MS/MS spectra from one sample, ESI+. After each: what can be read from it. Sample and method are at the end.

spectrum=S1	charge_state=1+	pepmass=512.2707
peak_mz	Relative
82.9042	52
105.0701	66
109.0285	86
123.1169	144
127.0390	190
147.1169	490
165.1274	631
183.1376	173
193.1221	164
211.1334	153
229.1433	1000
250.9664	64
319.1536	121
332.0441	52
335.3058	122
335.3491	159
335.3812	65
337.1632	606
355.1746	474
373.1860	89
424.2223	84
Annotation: Fragment formulas: 229.1433 C12H21O4+, 165.1274 C11H17O+, 147.1169 C11H15+, 127.0390 C6H7O3+. C22H42NO12+; most likely C22H38O12 as [M+NH4]+. No structure assigned. It comes off at 306 s.

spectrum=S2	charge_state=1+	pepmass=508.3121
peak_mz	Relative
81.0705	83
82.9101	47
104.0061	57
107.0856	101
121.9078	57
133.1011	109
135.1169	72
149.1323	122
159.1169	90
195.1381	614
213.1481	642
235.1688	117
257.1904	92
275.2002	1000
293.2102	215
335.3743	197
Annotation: Fragments: 275.2002 C18H27O2+, 195.1381 C12H19O2+. C24H46NO10+; most likely C24H42O10 as [M+NH4]+. No structure assigned. It comes off at 324 s.

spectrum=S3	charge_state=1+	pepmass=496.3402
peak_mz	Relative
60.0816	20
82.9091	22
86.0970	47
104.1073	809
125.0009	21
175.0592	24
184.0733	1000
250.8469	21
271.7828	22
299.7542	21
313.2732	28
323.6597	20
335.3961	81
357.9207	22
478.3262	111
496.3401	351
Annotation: Fragments are those of a lysophosphatidylcholine. Mass fits LPC 16:0, C24H50NO7P, as [M+H]+. It comes off at 332 s.

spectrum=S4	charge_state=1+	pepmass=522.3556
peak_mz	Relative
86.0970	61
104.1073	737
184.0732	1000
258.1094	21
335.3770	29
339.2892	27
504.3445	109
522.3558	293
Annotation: Main product ions: 504.3445 C26H51NO6P+, 184.0732 C5H15NO4P+, 104.1073 C5H14NO+, 86.0970 C5H12N+. Fragments are those of a lysophosphatidylcholine. Mass fits LPC 18:1, C26H52NO7P, as [M+H]+. It comes off at 381 s.

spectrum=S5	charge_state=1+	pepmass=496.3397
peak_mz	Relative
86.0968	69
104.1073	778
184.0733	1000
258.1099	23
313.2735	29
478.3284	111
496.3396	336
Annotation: Main product ions: 184.0733 C5H15NO4P+, 104.1073 C5H14NO+, 86.0968 C5H12N+. Lipid: LPC 16:0 (C24H50NO7P, [M+H]+). It comes off at 405 s.

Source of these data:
Species: Argentina anserina
Instrument: Orbitrap Fusion
Run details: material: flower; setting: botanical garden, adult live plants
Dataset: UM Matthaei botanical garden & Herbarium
Tags: Plant peptides
